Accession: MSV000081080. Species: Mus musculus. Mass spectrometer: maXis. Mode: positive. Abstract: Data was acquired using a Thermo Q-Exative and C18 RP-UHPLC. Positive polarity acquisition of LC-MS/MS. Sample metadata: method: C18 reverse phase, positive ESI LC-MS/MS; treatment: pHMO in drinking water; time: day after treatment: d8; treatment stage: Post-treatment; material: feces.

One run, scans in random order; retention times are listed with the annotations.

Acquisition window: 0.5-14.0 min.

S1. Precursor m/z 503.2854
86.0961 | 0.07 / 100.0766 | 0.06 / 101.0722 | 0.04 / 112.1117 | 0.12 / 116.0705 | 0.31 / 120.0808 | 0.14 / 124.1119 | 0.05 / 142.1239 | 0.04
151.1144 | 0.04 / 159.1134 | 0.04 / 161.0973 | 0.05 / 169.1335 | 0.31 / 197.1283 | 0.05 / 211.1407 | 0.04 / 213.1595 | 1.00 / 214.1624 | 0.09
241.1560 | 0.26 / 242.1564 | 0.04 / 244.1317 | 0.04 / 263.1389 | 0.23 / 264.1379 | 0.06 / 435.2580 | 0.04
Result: C26H39N4O6+; most likely C26H38N4O6 as [M+H]+. No structure assigned. tR 242 s.
Peak assignments: 86.0961: C5H12N+ | 100.0766: C5H10NO+ | 112.1117: C7H14N+ | 116.0705: C5H10NO2+ | 120.0808: C8H10N+ | 124.1119: C8H14N+ | 142.1239: C8H16NO+ | 161.0973: C11H13O+ | 169.1335: C9H17N2O+ | 197.1283: C10H17N2O2+ | 211.1407: C6H19N4O4+ | 213.1595: C11H21N2O2+ | 241.1560: C12H21N2O3+ | 263.1389: C14H19N2O3+ | 264.1379: C18H18NO+ | 435.2580: C22H35N4O5+ (C4H4O lost)

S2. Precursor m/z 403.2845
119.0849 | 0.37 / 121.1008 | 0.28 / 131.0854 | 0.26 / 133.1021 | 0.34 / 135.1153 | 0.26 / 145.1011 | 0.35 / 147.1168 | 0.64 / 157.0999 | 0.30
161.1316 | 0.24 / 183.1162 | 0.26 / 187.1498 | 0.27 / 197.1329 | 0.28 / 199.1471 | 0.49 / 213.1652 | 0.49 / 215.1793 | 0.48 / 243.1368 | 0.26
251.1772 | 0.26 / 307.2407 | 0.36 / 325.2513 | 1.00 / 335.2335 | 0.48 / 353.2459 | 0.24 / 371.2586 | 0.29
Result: The ion is C25H39O4+. tR 407 s.
Peak assignments: 119.0849: C9H11+ | 121.1008: C9H13+ | 131.0854: C10H11+ | 133.1021: C10H13+ | 145.1011: C11H13+ | 147.1168: C11H15+ | 157.0999: C12H13+ | 161.1316: C12H17+ | 183.1162: C14H15+ | 197.1329: C15H17+ | 199.1471: C15H19+ | 213.1652: C16H21+ | 215.1793: C16H23+ | 243.1368: C16H19O2+ | 307.2407: C23H31+ (C2H8O4 lost) | 325.2513: C23H33O+ (C2H6O3 lost) | 353.2459: C24H33O2+ (CH6O2 lost) | 371.2586: C24H35O3+ (CH4O lost)

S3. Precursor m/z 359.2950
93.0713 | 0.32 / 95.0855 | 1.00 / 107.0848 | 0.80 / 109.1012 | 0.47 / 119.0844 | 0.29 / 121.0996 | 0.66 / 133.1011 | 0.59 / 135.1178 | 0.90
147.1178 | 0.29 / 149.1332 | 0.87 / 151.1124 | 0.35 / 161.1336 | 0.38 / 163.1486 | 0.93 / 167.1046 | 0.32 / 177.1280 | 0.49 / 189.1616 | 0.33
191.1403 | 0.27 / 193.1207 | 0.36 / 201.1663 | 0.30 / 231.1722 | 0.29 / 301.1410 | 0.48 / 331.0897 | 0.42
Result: The ion is C24H39O2+. tR 419 s.
Peak assignments: 95.0855: C7H11+ | 107.0848: C8H11+ | 109.1012: C8H13+ | 119.0844: C9H11+ | 133.1011: C10H13+ | 135.1178: C10H15+ | 147.1178: C11H15+ | 149.1332: C11H17+ | 151.1124: C10H15O+ | 161.1336: C12H17+ | 163.1486: C12H19+ | 177.1280: C12H17O+ | 193.1207: C12H17O2+

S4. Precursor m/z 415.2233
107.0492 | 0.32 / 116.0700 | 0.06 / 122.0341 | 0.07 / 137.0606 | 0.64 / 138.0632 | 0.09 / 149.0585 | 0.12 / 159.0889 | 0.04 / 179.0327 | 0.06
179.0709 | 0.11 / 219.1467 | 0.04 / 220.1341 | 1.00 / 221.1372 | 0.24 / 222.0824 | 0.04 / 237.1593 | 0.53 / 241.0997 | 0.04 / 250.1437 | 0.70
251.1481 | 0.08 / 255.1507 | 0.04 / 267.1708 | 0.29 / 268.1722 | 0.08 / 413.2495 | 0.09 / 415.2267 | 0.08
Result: C23H31N2O5+; most likely C23H30N2O5 as [M+H]+. No structure assigned. tR 220 s.
Ranked candidates for C23H30N2O5 [M+H]+: 0.20 COc1cc(CCC(=O)NCCCCNC(=O)CCc2ccc(O)cc2)ccc1O (in silico) | 0.80 other
Peak assignments: 107.0492: C7H7O+ | 116.0700: C5H10NO2+ | 137.0606: C8H9O2+ | 149.0585: C9H9O2+ | 179.0327: C9H7O4+ | 179.0709: C10H11O3+ | 220.1341: C13H18NO2+ | 237.1593: C13H21N2O2+ | 250.1437: C14H20NO3+ | 267.1708: C14H23N2O3+ | 415.2267: C23H31N2O5+ precursor

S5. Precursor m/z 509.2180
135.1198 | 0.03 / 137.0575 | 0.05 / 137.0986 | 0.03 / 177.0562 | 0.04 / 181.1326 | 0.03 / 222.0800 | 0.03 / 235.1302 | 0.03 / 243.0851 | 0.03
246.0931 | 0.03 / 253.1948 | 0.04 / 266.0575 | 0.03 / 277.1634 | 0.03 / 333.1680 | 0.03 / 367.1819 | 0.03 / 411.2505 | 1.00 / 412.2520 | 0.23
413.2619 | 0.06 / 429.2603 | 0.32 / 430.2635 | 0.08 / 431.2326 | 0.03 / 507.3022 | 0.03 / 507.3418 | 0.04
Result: C24H38NaO8S+; most likely C24H38O8S as [M+Na]+. No structure assigned. tR 273 s.
Ranked candidates for C24H38O8S [M+Na]+: 0.13 CC(CCC(=O)O)C1CCC2C3C(O)CC4CC(OS(=O)(=O)O)CCC4(C)C3CC(=O)C12C (in silico) | 0.13 CC(CCC(=O)O)C1CCC2C3C(OS(=O)(=O)O)CC4CC(=O)CCC4(C)C3CC(O)C12C | 0.03 CC(CCC(=O)O)C1CCC2C3C(=O)CC4CC(O)CCC4(C)C3CC(OS(=O)(=O)O)C12C (in silico) | 0.71 other
Peak assignments: 137.0575: C6H10NaO2+ | 411.2505: C24H36NaO4+ (H2O4S lost) | 429.2603: C24H38NaO5+ (SO3 lost)

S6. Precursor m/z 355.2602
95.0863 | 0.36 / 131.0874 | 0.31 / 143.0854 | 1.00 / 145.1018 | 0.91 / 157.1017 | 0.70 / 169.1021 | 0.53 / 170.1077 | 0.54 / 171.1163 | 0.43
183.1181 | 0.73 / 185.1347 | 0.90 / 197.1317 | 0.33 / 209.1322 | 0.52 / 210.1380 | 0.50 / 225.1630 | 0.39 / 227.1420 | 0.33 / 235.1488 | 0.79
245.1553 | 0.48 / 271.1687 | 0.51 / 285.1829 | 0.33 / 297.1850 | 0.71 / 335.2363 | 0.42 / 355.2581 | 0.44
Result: The ion is C24H35O2+. tR 296 s.
Ranked candidates for C24H38O4 [M+H-2H2O]+: 0.09 Apocholic acid, CC(CCC(=O)O)C1CCC2=C3CCC4CC(O)CCC4(C)C3CC(O)C21C | 0.06 3a,7k-chenodeoxy-cholic-acid, CC(CCC(=O)O)C1CCC2C3C(=O)CC4CC(O)CCC4(C)C3CCC12C | 0.85 other
Peak assignments: 95.0863: C7H11+ | 143.0854: C11H11+ | 145.1018: C11H13+ | 157.1017: C12H13+ | 169.1021: C13H13+ | 171.1163: C13H15+ | 183.1181: C14H15+ | 197.1317: C15H17+ | 209.1322: C16H17+ | 225.1630: C17H21+ | 227.1420: C16H19O+ | 245.1553: C16H21O2+ | 271.1687: C18H23O2+ (C6H12 lost) | 285.1829: C19H25O2+ (C5H10 lost) | 297.1850: C20H25O2+ (C4H10 lost)

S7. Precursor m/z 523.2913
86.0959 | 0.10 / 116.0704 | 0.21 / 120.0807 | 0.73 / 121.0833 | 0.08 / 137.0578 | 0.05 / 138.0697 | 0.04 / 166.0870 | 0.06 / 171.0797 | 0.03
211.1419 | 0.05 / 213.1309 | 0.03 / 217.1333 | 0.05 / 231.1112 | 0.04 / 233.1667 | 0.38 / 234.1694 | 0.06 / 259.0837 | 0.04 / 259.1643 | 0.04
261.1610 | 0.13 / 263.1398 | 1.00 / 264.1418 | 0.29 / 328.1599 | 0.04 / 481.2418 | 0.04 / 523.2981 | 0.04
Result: C29H39N4O5+; most likely C29H38N4O5 as [M+H]+. No structure assigned. tR 244 s.
Ranked candidates for C29H38N4O5 [M+H]+: 0.10 CCC(C)C(NC(=O)C(N)Cc1ccccc1)C(=O)N1CCCC1C(=O)NC(Cc1ccccc1)C(=O)O (in silico) | 0.09 CC(C)CC(NC(=O)C(N)Cc1ccccc1)C(=O)N1CCCC1C(=O)NC(Cc1ccccc1)C(=O)O (in silico) | 0.81 other
Peak assignments: 86.0959: C5H12N+ | 116.0704: C5H10NO2+ | 120.0807: C8H10N+ | 166.0870: C9H12NO2+ | 217.1333: C13H17N2O+ | 233.1667: C14H21N2O+ | 261.1610: C15H21N2O2+ | 263.1398: C14H19N2O3+

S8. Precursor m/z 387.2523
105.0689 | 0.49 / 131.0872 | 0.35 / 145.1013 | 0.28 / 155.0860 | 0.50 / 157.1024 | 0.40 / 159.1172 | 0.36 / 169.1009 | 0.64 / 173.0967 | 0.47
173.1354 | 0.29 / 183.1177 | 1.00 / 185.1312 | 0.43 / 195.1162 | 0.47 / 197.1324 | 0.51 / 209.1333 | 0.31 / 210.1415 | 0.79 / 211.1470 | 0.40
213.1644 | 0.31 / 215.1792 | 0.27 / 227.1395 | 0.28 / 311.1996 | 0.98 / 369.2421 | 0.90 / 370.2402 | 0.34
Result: The ion is C24H35O4+. tR 325 s.
Peak assignments: 105.0689: C8H9+ | 145.1013: C11H13+ | 155.0860: C12H11+ | 157.1024: C12H13+ | 159.1172: C12H15+ | 169.1009: C13H13+ | 173.0967: C12H13O+ | 183.1177: C14H15+ | 185.1312: C14H17+ | 195.1162: C15H15+ | 197.1324: C15H17+ | 209.1333: C16H17+ | 211.1470: C16H19+ | 213.1644: C16H21+ | 215.1792: C16H23+ | 311.1996: C21H27O2+ (C3H8O2 lost) | 369.2421: C24H33O3+ (H2O lost)

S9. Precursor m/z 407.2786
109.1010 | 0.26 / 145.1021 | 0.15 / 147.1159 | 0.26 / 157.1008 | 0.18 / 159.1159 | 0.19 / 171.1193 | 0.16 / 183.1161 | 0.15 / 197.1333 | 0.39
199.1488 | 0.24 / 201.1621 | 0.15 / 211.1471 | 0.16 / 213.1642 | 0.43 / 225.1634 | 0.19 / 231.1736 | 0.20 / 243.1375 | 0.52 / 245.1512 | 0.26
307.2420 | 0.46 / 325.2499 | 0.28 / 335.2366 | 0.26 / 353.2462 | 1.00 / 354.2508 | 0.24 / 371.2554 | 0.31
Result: C24H38O5, seen as [M+H]+. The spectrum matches 3-alpha-7-beta-12-keto, C1(=O)CC2C(C(O)CC3CC(O)CCC32C)C2CCC(C(C)CCC(=O)O)C12C (MSI level 2). tR 298 s.
Peak assignments: 109.1010: C8H13+ | 145.1021: C11H13+ | 147.1159: C11H15+ | 157.1008: C12H13+ | 159.1159: C12H15+ | 183.1161: C14H15+ | 197.1333: C15H17+ | 199.1488: C15H19+ | 211.1471: C16H19+ | 213.1642: C16H21+ | 231.1736: C16H23O+ | 307.2420: C23H31+ | 325.2499: C23H33O+ (CH6O4 lost) | 335.2366: C24H31O+ (H8O4 lost) | 353.2462: C24H33O2+ (3 H2O lost) | 371.2554: C24H35O3+ (2 H2O lost)

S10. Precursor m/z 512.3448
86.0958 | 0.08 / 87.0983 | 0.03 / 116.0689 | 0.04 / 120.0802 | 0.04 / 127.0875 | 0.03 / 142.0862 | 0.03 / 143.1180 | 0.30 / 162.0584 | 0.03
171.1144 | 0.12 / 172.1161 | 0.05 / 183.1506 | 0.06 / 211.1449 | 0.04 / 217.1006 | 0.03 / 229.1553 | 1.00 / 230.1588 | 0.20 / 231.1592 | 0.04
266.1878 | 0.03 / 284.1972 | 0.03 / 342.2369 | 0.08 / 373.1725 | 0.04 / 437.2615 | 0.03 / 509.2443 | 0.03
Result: C25H46N5O6+; most likely C25H45N5O6 as [M+H]+. No structure assigned. tR 238 s.
Peak assignments: 86.0958: C5H12N+ | 120.0802: C8H10N+ | 143.1180: C7H15N2O+ | 183.1506: C10H19N2O+ | 211.1449: C11H19N2O2+ | 229.1553: C11H21N2O3+

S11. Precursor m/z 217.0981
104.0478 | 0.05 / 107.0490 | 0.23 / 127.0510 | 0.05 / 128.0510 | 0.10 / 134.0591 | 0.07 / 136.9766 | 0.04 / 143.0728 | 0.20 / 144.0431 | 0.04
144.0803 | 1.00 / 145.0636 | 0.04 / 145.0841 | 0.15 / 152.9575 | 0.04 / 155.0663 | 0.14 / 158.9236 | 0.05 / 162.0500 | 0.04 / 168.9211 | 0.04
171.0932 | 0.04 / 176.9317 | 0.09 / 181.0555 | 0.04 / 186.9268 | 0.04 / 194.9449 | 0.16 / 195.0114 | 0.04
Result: C12H13N2O2+; most likely C12H12N2O2 as [M+H]+. No structure assigned. tR 90 s.
Peak assignments: 107.0490: C7H7O+ | 127.0510: C5H7N2O2+ (C7H6 lost) | 134.0591: C8H8NO+ (C4H5NO lost) | 144.0803: C10H10N+ (C2H3NO2 lost)

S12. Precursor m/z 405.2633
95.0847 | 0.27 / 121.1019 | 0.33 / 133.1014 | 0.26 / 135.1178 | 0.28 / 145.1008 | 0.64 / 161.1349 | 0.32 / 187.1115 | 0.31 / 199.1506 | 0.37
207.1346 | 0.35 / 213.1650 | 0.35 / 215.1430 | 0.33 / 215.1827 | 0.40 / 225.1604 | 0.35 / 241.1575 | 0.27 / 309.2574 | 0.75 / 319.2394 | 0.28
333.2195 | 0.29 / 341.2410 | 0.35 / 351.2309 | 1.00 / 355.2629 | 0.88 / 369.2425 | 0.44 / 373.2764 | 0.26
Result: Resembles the [M+H-H2O]+ spectrum of 6a,12a-Dihydroxylithocholic acid (CC(CCC(=O)O)C1CCC2C3CC(O)C4CC(O)CCC4(C)C3CC(O)C12C, m/z 391.2843); the precursor differs by +O -H2. That gives C24H37O5+. Treat the relationship as a lead only. tR 343 s.
Peak assignments: 121.1019: C9H13+ | 133.1014: C10H13+ | 135.1178: C10H15+ | 145.1008: C11H13+ | 187.1115: C13H15O+ | 213.1650: C16H21+ | 215.1430: C15H19O+ | 241.1575: C17H21O+ | 309.2574: C23H33+ (CH4O5 lost) | 333.2195: C24H29O+ (H8O4 lost) | 351.2309: C24H31O2+ (3 H2O lost) | 369.2425: C24H33O3+ (2 H2O lost)

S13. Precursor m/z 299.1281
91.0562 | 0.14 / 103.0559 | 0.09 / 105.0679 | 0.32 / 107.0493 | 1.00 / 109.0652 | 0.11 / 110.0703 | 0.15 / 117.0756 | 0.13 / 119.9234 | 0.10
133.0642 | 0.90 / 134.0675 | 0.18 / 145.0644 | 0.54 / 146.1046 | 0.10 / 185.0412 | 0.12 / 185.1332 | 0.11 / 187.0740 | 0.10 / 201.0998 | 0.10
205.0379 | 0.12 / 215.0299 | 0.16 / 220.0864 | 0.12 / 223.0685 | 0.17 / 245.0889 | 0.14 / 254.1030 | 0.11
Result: The ion is C18H19O4+. tR 234 s.
Ranked candidates for C18H18O4 [M+H]+: 0.28 Enterolactone, O=C1OCC(Cc2cccc(O)c2)C1Cc1cccc(O)c1 | 0.04 3,4-bis[(4-hydroxyphenyl)methyl]oxolan-2-one, O=C1OCC(Cc2ccc(O)cc2)C1Cc1ccc(O)cc1 | 0.68 other
Peak assignments: 107.0493: C7H7O+ | 109.0652: C7H9O+ | 133.0642: C9H9O+ | 145.0644: C10H9O+ | 185.1332: C14H17+ | 187.0740: C12H11O2+

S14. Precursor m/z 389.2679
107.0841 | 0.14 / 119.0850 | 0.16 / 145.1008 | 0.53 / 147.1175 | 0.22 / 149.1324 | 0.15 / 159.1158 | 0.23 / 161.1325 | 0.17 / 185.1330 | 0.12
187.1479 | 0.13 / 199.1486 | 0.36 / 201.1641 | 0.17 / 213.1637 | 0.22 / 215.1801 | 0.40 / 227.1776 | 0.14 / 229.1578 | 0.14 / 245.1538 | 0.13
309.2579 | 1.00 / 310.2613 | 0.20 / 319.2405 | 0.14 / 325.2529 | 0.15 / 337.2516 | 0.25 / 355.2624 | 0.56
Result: Level 3: related to the [M+H]+ ion of methyl (3alpha)-3-hydroxy-12-oxocholan-24-oate, COC(=O)CCC(C)C1CCC2C3CCC4CC(O)CCC4(C)C3CC(=O)C12C, with -CH4 (-16.0313 Da). Ion C24H37O4+, neutral C24H36O4. The formula is firmer than the structure. tR 341 s.
Peak assignments: 119.0850: C9H11+ | 145.1008: C11H13+ | 147.1175: C11H15+ | 149.1324: C11H17+ | 159.1158: C12H15+ | 161.1325: C12H17+ | 185.1330: C14H17+ | 187.1479: C14H19+ | 199.1486: C15H19+ | 201.1641: C15H21+ | 213.1637: C16H21+ | 215.1801: C16H23+ | 227.1776: C17H23+ | 229.1578: C16H21O+ | 245.1538: C16H21O2+ | 309.2579: C23H33+ (CH4O4 lost)

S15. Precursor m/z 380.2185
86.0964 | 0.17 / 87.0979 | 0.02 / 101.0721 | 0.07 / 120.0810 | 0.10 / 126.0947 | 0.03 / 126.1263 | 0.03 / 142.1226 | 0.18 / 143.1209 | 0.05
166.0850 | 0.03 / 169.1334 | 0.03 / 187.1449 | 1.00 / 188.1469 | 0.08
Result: C19H30N3O5+; most likely C19H29N3O5 as [M+H]+. No structure assigned. tR 191 s.
Ranked candidates for C19H29N3O5 [M+H]+: 0.44 Thr-Ile-Phe, CCC(C)C(NC(=O)C(N)C(C)O)C(=O)NC(Cc1ccccc1)C(=O)O | 0.07 Thr-Leu-Phe, CC(C)CC(NC(=O)C(N)C(C)O)C(=O)NC(Cc1ccccc1)C(=O)O | 0.49 other
Peak assignments: 86.0964: C5H12N+ | 101.0721: C4H9N2O+ | 120.0810: C8H10N+ | 142.1226: C8H16NO+ | 187.1449: C9H19N2O2+

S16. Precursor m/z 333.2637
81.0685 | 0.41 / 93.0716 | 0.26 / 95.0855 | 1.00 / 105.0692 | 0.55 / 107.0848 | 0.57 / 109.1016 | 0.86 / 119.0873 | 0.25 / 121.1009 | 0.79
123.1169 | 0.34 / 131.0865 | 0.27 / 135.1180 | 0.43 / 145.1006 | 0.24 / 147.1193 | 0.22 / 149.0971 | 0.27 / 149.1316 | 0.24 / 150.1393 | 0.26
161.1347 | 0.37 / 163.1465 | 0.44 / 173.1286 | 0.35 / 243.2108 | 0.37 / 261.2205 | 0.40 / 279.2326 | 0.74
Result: The ion is C18H37O5+. tR 282 s.
Peak assignments: 95.0855: C7H11+ | 105.0692: C8H9+ | 107.0848: C8H11+ | 109.1016: C8H13+ | 121.1009: C9H13+ | 123.1169: C9H15+ | 131.0865: C10H11+ | 135.1180: C10H15+ | 145.1006: C11H13+ | 149.0971: C10H13O+ | 149.1316: C11H17+ | 243.2108: C18H27+ (H10O5 lost) | 261.2205: C18H29O+ (H8O4 lost) | 279.2326: C18H31O2+ (3 H2O lost)
